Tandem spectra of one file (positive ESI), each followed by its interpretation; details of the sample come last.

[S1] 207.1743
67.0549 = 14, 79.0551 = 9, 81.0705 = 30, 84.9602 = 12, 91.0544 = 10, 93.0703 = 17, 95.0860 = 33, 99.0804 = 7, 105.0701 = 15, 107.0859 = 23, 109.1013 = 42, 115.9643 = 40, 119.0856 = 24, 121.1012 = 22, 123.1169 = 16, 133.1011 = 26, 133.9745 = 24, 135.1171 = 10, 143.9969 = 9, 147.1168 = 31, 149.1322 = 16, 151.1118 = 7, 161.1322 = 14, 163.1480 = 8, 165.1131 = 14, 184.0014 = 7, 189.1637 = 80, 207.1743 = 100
Composition C14H23O+; not identified further. (p = 1.00). RT = 391 s.
Annotated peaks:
67.0549 C5H7+
79.0551 C6H7+
81.0705 C6H9+
91.0544 C7H7+
93.0703 C7H9+
95.0860 C7H11+
99.0804 C6H11O+
105.0701 C8H9+
107.0859 C8H11+
109.1013 C8H13+ (loss of C6H10O)
119.0856 C9H11+ (loss of C5H12O)
123.1169 C9H15+ (loss of C5H8O)
133.1011 C10H13+ (loss of C4H10O)
135.1171 C10H15+ (loss of C4H8O)
147.1168 C11H15+ (loss of C3H8O)
149.1322 C11H17+ (loss of C3H6O)
151.1118 C10H15O+ (loss of C4H8)
161.1322 C12H17+ (loss of C2H6O)
163.1480 C12H19+ (loss of C2H4O)
189.1637 C14H21+ (loss of H2O)
207.1743 precursor

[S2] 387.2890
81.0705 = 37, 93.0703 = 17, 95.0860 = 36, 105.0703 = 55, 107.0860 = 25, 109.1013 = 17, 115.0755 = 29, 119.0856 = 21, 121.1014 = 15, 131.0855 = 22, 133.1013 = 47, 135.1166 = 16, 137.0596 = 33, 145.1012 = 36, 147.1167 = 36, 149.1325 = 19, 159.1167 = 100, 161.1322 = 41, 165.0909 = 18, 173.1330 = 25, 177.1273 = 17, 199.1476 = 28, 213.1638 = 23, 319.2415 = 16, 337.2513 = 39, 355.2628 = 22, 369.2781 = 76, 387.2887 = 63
Composition C25H39O3+; not identified further. Class: Steroids and steroid derivatives. (p = 1.00). RT = 375 s.
Annotated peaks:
81.0705 C6H9+
93.0703 C7H9+
95.0860 C7H11+
105.0703 C8H9+
107.0860 C8H11+
109.1013 C8H13+
115.0755 C6H11O2+
119.0856 C9H11+
131.0855 C10H11+
133.1013 C10H13+
135.1166 C10H15+
137.0596 C8H9O2+
145.1012 C11H13+
147.1167 C11H15+
149.1325 C11H17+
159.1167 C12H15+
161.1322 C12H17+
165.0909 C10H13O2+
173.1330 C13H17+
177.1273 C12H17O+
199.1476 C15H19+
213.1638 C16H21+
319.2415 C24H31+ (loss of CH8O3)
355.2628 C24H35O2+ (loss of CH4O)
369.2781 C25H37O2+ (loss of H2O)
387.2887 precursor

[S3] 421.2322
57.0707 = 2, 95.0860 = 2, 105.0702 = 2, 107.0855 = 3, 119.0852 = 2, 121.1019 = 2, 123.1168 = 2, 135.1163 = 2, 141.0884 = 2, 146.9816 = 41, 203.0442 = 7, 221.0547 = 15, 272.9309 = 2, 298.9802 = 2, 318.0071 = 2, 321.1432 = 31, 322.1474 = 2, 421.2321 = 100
C18H39NaO7P+; most likely C18H39O7P as [M+Na]+. No structure assigned. Class: Organic phosphoric acids and derivatives. (p = 0.98). RT = 394 s.
Candidates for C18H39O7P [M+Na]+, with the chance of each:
Tri(butoxyethyl)phosphate, CCCCOCCOP(=O)(OCCOCCCC)OCCOCCCC, p=17%
not listed, p=83%
Annotated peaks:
57.0707 C4H9+
95.0860 C7H11+
105.0702 C8H9+
107.0855 C8H11+
119.0852 C9H11+
123.1168 C9H15+
135.1163 C10H15+
141.0884 C6H14NaO2+
146.9816 C2H5NaO4P+
203.0442 C6H13NaO4P+
221.0547 C6H15NaO5P+
321.1432 C12H27NaO6P+
421.2321 precursor

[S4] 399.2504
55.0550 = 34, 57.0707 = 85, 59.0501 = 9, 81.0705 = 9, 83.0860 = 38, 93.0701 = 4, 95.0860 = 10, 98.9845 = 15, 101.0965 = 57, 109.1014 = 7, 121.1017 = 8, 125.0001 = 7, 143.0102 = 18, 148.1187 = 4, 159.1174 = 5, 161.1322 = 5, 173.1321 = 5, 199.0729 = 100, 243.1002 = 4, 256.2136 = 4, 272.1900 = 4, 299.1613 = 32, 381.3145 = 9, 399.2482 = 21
C18H39O7P, seen as [M+H]+; assigned to Tri(butoxyethyl)phosphate, CCCCOCCOP(=O)(OCCOCCCC)OCCOCCCC. Class: Organic phosphoric acids and derivatives. (p = 0.96). RT = 392 s.
Candidates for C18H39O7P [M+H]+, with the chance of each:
Tri(butoxyethyl)phosphate, CCCCOCCOP(=O)(OCCOCCCC)OCCOCCCC, p=96%
not listed, p=4%
Annotated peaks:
55.0550 C4H7+
57.0707 C4H9+ (piece *CCCC)
59.0501 C3H7O+
81.0705 C6H9+
83.0860 C6H11+
93.0701 C7H9+
95.0860 C7H11+
98.9845 H4O4P+
101.0965 C6H13O+ (piece *CCOCCCC)
109.1014 C8H13+
125.0001 C2H6O4P+
143.0102 C2H8O5P+
159.1174 C12H15+
161.1322 C12H17+
173.1321 C13H17+
199.0729 C6H16O5P+
243.1002 C8H20O6P+
299.1613 C12H28O6P+ (piece *OP(=O)(OCCOCCCC)OCCOCCCC)
399.2482 precursor

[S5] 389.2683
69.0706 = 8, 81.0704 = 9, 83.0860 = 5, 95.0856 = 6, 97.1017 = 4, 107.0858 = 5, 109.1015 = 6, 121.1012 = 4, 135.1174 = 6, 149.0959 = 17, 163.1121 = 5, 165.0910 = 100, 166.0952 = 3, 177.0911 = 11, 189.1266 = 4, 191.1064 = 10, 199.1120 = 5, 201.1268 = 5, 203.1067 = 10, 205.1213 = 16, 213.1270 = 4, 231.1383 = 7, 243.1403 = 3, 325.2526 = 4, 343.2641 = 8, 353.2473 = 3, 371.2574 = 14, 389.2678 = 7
Composition C24H37O4+; not identified further. Class: Prenol lipids. (p = 1.00). RT = 386 s.
Annotated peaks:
69.0706 C5H9+
81.0704 C6H9+
83.0860 C6H11+
95.0856 C7H11+
107.0858 C8H11+
109.1015 C8H13+
135.1174 C10H15+
149.0959 C10H13O+
163.1121 C11H15O+
165.0910 C10H13O2+
177.0911 C11H13O2+
191.1064 C12H15O2+
199.1120 C14H15O+
201.1268 C14H17O+
203.1067 C13H15O2+
231.1383 C15H19O2+
343.2641 C23H35O2+ (loss of CH2O2)
371.2574 C24H35O3+ (loss of H2O)
389.2678 precursor

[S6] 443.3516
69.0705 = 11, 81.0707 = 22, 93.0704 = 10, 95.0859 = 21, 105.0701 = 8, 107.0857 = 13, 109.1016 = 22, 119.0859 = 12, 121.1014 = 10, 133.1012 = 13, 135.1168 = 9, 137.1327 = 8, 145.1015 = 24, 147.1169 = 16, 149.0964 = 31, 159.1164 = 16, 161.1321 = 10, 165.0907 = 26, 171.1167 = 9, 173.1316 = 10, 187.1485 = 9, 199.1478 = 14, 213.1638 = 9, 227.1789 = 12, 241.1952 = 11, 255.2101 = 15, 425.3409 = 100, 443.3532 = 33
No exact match. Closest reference: 7alpha-Hydroxycholesterol, CC(C)CCCC(C)C1CCC2C3C(O)C=C4CC(O)CCC4(C)C3CCC12C ([M+H-H2O]+ 385.3465), shifted by +58.0055 (+C2H2O2). Ion formula C29H47O3+. The scaffold is a hypothesis. RT = 389 s.
Annotated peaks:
69.0705 C5H9+
81.0707 C6H9+
93.0704 C7H9+
95.0859 C7H11+
105.0701 C8H9+
107.0857 C8H11+
109.1016 C8H13+
119.0859 C9H11+
133.1012 C10H13+
135.1168 C10H15+
137.1327 C10H17+
145.1015 C11H13+
147.1169 C11H15+
159.1164 C12H15+
161.1321 C12H17+
165.0907 C10H13O2+
171.1167 C13H15+
187.1485 C14H19+
199.1478 C15H19+
213.1638 C16H21+
227.1789 C17H23+
241.1952 C18H25+
255.2101 C19H27+
425.3409 C29H45O2+ (loss of H2O)
443.3532 precursor

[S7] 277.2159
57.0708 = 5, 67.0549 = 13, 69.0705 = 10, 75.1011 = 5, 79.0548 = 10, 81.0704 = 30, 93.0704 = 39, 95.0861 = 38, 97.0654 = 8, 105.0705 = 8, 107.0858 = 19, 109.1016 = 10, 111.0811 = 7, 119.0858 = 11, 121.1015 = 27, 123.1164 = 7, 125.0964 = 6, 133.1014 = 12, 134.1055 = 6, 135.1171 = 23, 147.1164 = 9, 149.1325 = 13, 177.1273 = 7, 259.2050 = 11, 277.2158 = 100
Composition C18H29O2+; not identified further. Class: Fatty Acyls. (p = 1.00). RT = 385 s.
Annotated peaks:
57.0708 C4H9+
67.0549 C5H7+
69.0705 C5H9+
79.0548 C6H7+
81.0704 C6H9+
93.0704 C7H9+
95.0861 C7H11+
97.0654 C6H9O+
105.0705 C8H9+
107.0858 C8H11+
109.1016 C8H13+
111.0811 C7H11O+
119.0858 C9H11+
123.1164 C9H15+
125.0964 C8H13O+
133.1014 C10H13+
135.1171 C10H15+
147.1164 C11H15+
149.1325 C11H17+
177.1273 C12H17O+
277.2158 precursor

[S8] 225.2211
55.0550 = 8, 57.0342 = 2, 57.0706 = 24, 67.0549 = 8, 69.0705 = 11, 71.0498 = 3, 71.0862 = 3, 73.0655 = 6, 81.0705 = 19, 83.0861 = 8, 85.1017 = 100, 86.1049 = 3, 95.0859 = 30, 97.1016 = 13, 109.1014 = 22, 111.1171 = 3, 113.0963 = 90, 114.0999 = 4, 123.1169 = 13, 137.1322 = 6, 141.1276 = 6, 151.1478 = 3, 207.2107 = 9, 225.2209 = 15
Composition C15H29O+; not identified further. (p = 0.99). RT = 385 s.
Annotated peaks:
55.0550 C4H7+
57.0706 C4H9+
67.0549 C5H7+
69.0705 C5H9+
73.0655 C4H9O+
81.0705 C6H9+
83.0861 C6H11+
85.1017 C6H13+
95.0859 C7H11+
97.1016 C7H13+
109.1014 C8H13+
113.0963 C7H13O+
123.1169 C9H15+
137.1322 C10H17+ (loss of C5H12O)
141.1276 C9H17O+ (loss of C6H12)
207.2107 C15H27+ (loss of H2O)
225.2209 precursor

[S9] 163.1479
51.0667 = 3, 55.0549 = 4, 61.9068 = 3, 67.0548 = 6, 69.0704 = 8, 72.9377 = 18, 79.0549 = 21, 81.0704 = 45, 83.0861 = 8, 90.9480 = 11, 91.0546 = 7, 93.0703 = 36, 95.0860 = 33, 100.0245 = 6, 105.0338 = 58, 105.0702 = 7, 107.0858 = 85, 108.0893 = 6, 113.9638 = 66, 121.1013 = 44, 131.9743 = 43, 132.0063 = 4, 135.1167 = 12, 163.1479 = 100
Composition C12H19+; not identified further. (p = 0.99). RT = 396 s.
Annotated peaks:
55.0549 C4H7+
67.0548 C5H7+ (loss of C7H12)
69.0704 C5H9+ (loss of C7H10)
79.0549 C6H7+ (loss of C6H12)
81.0704 C6H9+ (loss of C6H10)
83.0861 C6H11+ (loss of C6H8)
91.0546 C7H7+ (loss of C5H12)
93.0703 C7H9+ (loss of C5H10)
95.0860 C7H11+ (loss of C5H8)
105.0702 C8H9+ (loss of C4H10)
107.0858 C8H11+ (loss of C4H8)
135.1167 C10H15+ (loss of C2H4)
163.1479 precursor

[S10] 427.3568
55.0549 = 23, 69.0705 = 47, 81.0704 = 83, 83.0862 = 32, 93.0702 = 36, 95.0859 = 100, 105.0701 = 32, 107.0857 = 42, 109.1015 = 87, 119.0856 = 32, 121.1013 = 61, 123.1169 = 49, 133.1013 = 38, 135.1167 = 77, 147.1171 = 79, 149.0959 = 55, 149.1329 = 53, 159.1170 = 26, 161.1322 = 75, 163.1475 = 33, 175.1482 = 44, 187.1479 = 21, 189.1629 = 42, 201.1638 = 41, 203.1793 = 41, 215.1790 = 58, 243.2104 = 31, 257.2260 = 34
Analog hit: 24(S)-hydroxycholesterol | CC(C)C(O)CCC(C)C1CCC2C3CC=C4CC(O)CCC4(C)C3CCC12C | [M+H-H2O]+ | delta +42.0106 | +C2H2O. That gives C29H47O2+. The scaffold is a hypothesis. RT = 390 s.
Annotated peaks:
55.0549 C4H7+
69.0705 C5H9+
81.0704 C6H9+
83.0862 C6H11+
93.0702 C7H9+
95.0859 C7H11+
105.0701 C8H9+
107.0857 C8H11+
109.1015 C8H13+
119.0856 C9H11+
123.1169 C9H15+
133.1013 C10H13+
135.1167 C10H15+
147.1171 C11H15+
149.0959 C10H13O+
149.1329 C11H17+
159.1170 C12H15+
161.1322 C12H17+
163.1475 C12H19+
175.1482 C13H19+
187.1479 C14H19+
201.1638 C15H21+
203.1793 C15H23+
215.1790 C16H23+
257.2260 C19H29+

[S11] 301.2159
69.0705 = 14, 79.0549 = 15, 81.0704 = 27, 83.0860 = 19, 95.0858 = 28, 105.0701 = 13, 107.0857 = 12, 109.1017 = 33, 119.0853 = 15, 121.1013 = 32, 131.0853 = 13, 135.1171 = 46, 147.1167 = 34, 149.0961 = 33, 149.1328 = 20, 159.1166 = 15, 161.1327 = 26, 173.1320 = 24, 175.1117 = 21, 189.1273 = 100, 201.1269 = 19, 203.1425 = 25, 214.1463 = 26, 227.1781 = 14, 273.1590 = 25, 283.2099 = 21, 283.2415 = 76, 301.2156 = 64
Composition C20H29O2+; not identified further. (p = 0.99). RT = 388 s.
Candidates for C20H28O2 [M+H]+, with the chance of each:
CC(C)(O)c1ccc2c(c1)CCC1C(C)(C=O)CCCC21C, p=9%
CC(C)c1ccc2c(c1)C(O)CC1C(C)(C=O)CCCC21C, p=7%
18-Oxoferruginol, CC(C)c1cc2c(cc1O)C1(C)CCCC(C)(C=O)C1CC2, p=3%
not listed, p=81%
Annotated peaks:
69.0705 C5H9+
79.0549 C6H7+
81.0704 C6H9+
83.0860 C6H11+
95.0858 C7H11+
105.0701 C8H9+
107.0857 C8H11+
109.1017 C8H13+
119.0853 C9H11+
131.0853 C10H11+
135.1171 C10H15+
147.1167 C11H15+
149.0961 C10H13O+
149.1328 C11H17+
159.1166 C12H15+
161.1327 C12H17+
173.1320 C13H17+
175.1117 C12H15O+
189.1273 C13H17O+
201.1269 C14H17O+
203.1425 C14H19O+ (loss of C6H10O)
301.2156 precursor

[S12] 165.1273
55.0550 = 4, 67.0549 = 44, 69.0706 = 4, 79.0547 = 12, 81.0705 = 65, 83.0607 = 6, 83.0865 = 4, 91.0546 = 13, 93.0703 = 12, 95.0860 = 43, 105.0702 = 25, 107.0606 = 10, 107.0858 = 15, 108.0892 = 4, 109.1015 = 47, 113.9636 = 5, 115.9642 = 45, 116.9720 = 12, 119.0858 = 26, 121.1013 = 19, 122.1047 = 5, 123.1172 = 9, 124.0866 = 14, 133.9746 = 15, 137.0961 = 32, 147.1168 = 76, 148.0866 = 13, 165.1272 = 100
Composition C11H17O+; not identified further. (p = 1.00). RT = 393 s.
Annotated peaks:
55.0550 C4H7+
67.0549 C5H7+ (loss of C6H10O)
69.0706 C5H9+ (loss of C6H8O)
79.0547 C6H7+ (loss of C5H10O)
81.0705 C6H9+ (loss of C5H8O)
83.0865 C6H11+ (loss of C5H6O)
91.0546 C7H7+ (loss of C4H10O)
93.0703 C7H9+ (loss of C4H8O)
95.0860 C7H11+ (loss of C4H6O)
105.0702 C8H9+ (loss of C3H8O)
107.0858 C8H11+ (loss of C3H6O)
109.1015 C8H13+ (loss of C3H4O)
119.0858 C9H11+ (loss of C2H6O)
123.1172 C9H15+ (loss of C2H2O)
137.0961 C9H13O+ (loss of C2H4)
147.1168 C11H15+ (loss of H2O)
165.1272 precursor

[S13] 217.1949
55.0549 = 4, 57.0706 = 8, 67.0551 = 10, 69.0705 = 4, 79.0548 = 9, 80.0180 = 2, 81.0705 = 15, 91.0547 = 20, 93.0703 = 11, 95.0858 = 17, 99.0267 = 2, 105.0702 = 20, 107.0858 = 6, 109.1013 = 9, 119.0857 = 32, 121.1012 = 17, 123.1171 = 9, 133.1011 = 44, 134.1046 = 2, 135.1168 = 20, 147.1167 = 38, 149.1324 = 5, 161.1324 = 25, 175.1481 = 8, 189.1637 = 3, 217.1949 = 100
Composition C16H25+; not identified further. (p = 1.00). RT = 385 s.
Annotated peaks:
55.0549 C4H7+
57.0706 C4H9+
67.0551 C5H7+
69.0705 C5H9+
79.0548 C6H7+
81.0705 C6H9+
91.0547 C7H7+
93.0703 C7H9+
95.0858 C7H11+
105.0702 C8H9+
107.0858 C8H11+
109.1013 C8H13+
119.0857 C9H11+ (loss of C7H14)
123.1171 C9H15+ (loss of C7H10)
133.1011 C10H13+ (loss of C6H12)
135.1168 C10H15+ (loss of C6H10)
147.1167 C11H15+ (loss of C5H10)
149.1324 C11H17+ (loss of C5H8)
161.1324 C12H17+ (loss of C4H8)
175.1481 C13H19+ (loss of C3H6)
189.1637 C14H21+ (loss of C2H4)
217.1949 precursor

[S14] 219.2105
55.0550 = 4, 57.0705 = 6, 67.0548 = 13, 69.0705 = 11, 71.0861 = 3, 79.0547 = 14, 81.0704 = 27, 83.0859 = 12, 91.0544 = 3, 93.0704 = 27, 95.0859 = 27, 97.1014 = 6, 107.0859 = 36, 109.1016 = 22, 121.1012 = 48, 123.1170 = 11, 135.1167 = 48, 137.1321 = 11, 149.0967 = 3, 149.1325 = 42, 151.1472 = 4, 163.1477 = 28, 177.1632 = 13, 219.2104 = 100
Composition C16H27+; not identified further. (p = 1.00). RT = 373 s.
Annotated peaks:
55.0550 C4H7+
57.0705 C4H9+
67.0548 C5H7+
69.0705 C5H9+
71.0861 C5H11+
79.0547 C6H7+
81.0704 C6H9+
83.0859 C6H11+
91.0544 C7H7+
93.0704 C7H9+
95.0859 C7H11+
97.1014 C7H13+
107.0859 C8H11+
109.1016 C8H13+
123.1170 C9H15+ (loss of C7H12)
135.1167 C10H15+ (loss of C6H12)
137.1321 C10H17+ (loss of C6H10)
149.1325 C11H17+ (loss of C5H10)
163.1477 C12H19+ (loss of C4H8)
177.1632 C13H21+ (loss of C3H6)
219.2104 precursor

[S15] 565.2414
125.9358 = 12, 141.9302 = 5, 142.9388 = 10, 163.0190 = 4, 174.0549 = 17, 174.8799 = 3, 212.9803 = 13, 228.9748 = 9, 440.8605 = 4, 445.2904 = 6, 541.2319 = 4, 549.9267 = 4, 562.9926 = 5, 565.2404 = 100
No annotation. RT = 381 s

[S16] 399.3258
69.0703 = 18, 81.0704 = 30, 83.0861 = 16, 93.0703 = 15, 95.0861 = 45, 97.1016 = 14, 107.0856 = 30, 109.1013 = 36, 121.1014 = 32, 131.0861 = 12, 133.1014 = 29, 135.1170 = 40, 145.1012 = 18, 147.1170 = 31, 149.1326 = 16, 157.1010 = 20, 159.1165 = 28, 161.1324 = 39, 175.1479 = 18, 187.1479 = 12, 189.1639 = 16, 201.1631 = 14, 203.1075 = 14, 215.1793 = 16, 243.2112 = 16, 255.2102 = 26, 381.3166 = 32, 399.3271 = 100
Composition C27H43O2+; not identified further. Class: Steroids and steroid derivatives. (p = 1.00). RT = 389 s.
Candidates, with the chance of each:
3-hydroxy-5-cholestenoic acid, CC(CCCC(C)C1CCC2C3CC=C4CC(O)CCC4(C)C3CCC12C)C(=O)O as [M+H-H2O]+, p=6%
3beta,7beta-Dihydroxy-5beta-cholestan-26-oic acid, CC(CCCC(C)C1CCC2C3C(O)CC4CC(O)CCC4(C)C3CCC12C)C(=O)O as [M+H-2H2O]+, p=6%
not listed, p=88%
Annotated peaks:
69.0703 C5H9+
81.0704 C6H9+
83.0861 C6H11+
93.0703 C7H9+
95.0861 C7H11+
97.1016 C7H13+
107.0856 C8H11+
109.1013 C8H13+
131.0861 C10H11+
133.1014 C10H13+
135.1170 C10H15+
145.1012 C11H13+
147.1170 C11H15+
149.1326 C11H17+
157.1010 C12H13+
159.1165 C12H15+
161.1324 C12H17+
175.1479 C13H19+
187.1479 C14H19+
189.1639 C14H21+
201.1631 C15H21+
203.1075 C13H15O2+
215.1793 C16H23+
243.2112 C18H27+
255.2102 C19H27+
381.3166 C27H41O+ (loss of H2O)
399.3271 precursor

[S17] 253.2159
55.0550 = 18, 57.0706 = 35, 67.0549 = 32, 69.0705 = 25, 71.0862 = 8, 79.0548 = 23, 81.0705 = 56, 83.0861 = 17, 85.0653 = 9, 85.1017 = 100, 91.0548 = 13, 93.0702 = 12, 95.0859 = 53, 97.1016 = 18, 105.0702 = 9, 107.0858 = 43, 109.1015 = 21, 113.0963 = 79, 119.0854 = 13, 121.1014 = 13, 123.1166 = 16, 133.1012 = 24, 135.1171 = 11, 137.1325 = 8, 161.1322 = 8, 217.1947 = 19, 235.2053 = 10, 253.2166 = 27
Composition C16H29O2+; not identified further. Class: Fatty Acyls. (p = 1.00). RT = 385 s.
Candidates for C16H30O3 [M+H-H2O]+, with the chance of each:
10-keto palmitic acid, CCCCCCC(=O)CCCCCCCCC(=O)O, p=35%
not listed, p=65%
Annotated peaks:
55.0550 C4H7+
57.0706 C4H9+
67.0549 C5H7+
69.0705 C5H9+
71.0862 C5H11+
79.0548 C6H7+
81.0705 C6H9+
83.0861 C6H11+
85.0653 C5H9O+
85.1017 C6H13+
91.0548 C7H7+
93.0702 C7H9+
95.0859 C7H11+
97.1016 C7H13+
105.0702 C8H9+
107.0858 C8H11+
109.1015 C8H13+
113.0963 C7H13O+
119.0854 C9H11+
123.1166 C9H15+
133.1012 C10H13+
135.1171 C10H15+
137.1325 C10H17+
217.1947 C16H25+ (loss of 2 H2O)
235.2053 C16H27O+ (loss of H2O)
253.2166 precursor

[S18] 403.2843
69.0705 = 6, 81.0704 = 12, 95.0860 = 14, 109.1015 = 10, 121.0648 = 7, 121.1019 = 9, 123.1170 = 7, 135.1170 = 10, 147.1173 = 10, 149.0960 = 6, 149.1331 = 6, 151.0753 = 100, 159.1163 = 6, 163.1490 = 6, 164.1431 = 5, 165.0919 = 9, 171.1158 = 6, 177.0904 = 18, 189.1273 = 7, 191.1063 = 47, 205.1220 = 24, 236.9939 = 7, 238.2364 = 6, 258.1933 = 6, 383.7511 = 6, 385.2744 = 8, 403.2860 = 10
Composition C25H39O4+; not identified further. Class: Prenol lipids. (p = 1.00). RT = 388 s.
Annotated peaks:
69.0705 C5H9+
81.0704 C6H9+
95.0860 C7H11+
109.1015 C8H13+
121.0648 C8H9O+
123.1170 C9H15+
135.1170 C10H15+
147.1173 C11H15+
149.0960 C10H13O+
149.1331 C11H17+
151.0753 C9H11O2+
159.1163 C12H15+
163.1490 C12H19+
165.0919 C10H13O2+
177.0904 C11H13O2+
189.1273 C13H17O+
191.1063 C12H15O2+
205.1220 C13H17O2+
385.2744 C25H37O3+ (loss of H2O)
403.2860 precursor

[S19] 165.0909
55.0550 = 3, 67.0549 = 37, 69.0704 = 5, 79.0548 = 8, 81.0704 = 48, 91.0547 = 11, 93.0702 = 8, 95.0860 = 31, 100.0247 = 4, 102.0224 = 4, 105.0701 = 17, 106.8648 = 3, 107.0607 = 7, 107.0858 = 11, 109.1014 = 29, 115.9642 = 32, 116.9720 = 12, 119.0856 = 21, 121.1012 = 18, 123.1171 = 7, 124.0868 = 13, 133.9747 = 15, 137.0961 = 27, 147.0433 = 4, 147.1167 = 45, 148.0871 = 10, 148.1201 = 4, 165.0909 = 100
Composition C10H13O2+; not identified further. (p = 0.99). RT = 391 s.
Candidates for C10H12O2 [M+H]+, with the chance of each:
CC1=C2CCC(C)C=C2OC1=O, p=15%
2,4,6-trimethylbenzoic acid, Cc1cc(C)c(C(=O)O)c(C)c1, p=8%
3,5,5-trimethyl-4H-cyclopenta[b]furan-2-one, CC1=C2CC(C)(C)C=C2OC1=O, p=4%
3,7-dimethyl-5,6-dihydro-4H-1-benzofuran-2-one, CC1=C2OC(=O)C(C)=C2CCC1, p=3%
not listed, p=70%
Annotated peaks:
55.0550 C4H7+
67.0549 C5H7+ (loss of C5H6O2)
69.0704 C5H9+ (loss of C5H4O2)
79.0548 C6H7+ (loss of C4H6O2)
81.0704 C6H9+ (loss of C4H4O2)
91.0547 C7H7+ (loss of C3H6O2)
93.0702 C7H9+ (loss of C3H4O2)
95.0860 C7H11+ (loss of C3H2O2)
105.0701 C8H9+ (loss of C2H4O2)
107.0858 C8H11+ (loss of C2H2O2)
109.1014 C8H13+ (loss of C2O2)
119.0856 C9H11+ (loss of CH2O2)
137.0961 C9H13O+ (loss of CO)
165.0909 precursor

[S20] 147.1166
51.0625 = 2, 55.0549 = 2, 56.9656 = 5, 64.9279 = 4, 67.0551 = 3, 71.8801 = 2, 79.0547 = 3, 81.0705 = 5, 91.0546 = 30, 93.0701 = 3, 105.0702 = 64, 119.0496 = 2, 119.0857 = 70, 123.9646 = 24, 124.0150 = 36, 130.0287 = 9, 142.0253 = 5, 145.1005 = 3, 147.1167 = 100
Composition C11H15+; not identified further. (p = 1.00). RT = 393 s.
Annotated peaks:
67.0551 C5H7+ (loss of C6H8)
79.0547 C6H7+ (loss of C5H8)
81.0705 C6H9+ (loss of C5H6)
91.0546 C7H7+ (loss of C4H8)
93.0701 C7H9+ (loss of C4H6)
105.0702 C8H9+ (loss of C3H6)
119.0857 C9H11+ (loss of C2H4)
147.1167 precursor

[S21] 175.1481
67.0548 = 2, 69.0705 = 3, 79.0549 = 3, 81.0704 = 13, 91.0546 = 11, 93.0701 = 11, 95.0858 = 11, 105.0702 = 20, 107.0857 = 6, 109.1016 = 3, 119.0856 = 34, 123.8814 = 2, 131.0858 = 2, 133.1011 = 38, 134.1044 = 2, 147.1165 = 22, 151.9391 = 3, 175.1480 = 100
Composition C13H19+; not identified further. (p = 1.00). RT = 393 s.
Annotated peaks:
67.0548 C5H7+
69.0705 C5H9+
79.0549 C6H7+ (loss of C7H12)
81.0704 C6H9+ (loss of C7H10)
91.0546 C7H7+ (loss of C6H12)
93.0701 C7H9+ (loss of C6H10)
95.0858 C7H11+ (loss of C6H8)
105.0702 C8H9+ (loss of C5H10)
107.0857 C8H11+ (loss of C5H8)
109.1016 C8H13+ (loss of C5H6)
119.0856 C9H11+ (loss of C4H8)
131.0858 C10H11+ (loss of C3H8)
133.1011 C10H13+ (loss of C3H6)
147.1165 C11H15+ (loss of C2H4)
175.1480 precursor

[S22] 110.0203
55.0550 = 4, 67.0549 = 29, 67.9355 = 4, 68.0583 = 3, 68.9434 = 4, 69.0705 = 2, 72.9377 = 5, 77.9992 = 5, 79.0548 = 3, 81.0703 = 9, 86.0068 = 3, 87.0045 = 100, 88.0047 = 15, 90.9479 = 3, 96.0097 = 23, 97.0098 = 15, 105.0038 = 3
No confident match or formula. RT = 375 s

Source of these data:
Organism: Rattus norvegicus
Acquired on: Q Exactive
Preparation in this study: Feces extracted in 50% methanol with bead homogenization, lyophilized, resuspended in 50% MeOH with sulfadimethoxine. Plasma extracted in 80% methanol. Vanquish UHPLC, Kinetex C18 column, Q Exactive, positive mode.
Time: time point 3
Material: feces
Sleep: ad libitum
Strain: Sprague Dawley
Treatment: prebiotic diet (GOS and polydextrose)
Latitude and longitude as deposited: 42.06 N, 87.67 W
Method: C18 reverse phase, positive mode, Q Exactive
Extract: methanol-water methanol-water (1:1)
Data set: ONR Primary - Stool and Plasma
Tags: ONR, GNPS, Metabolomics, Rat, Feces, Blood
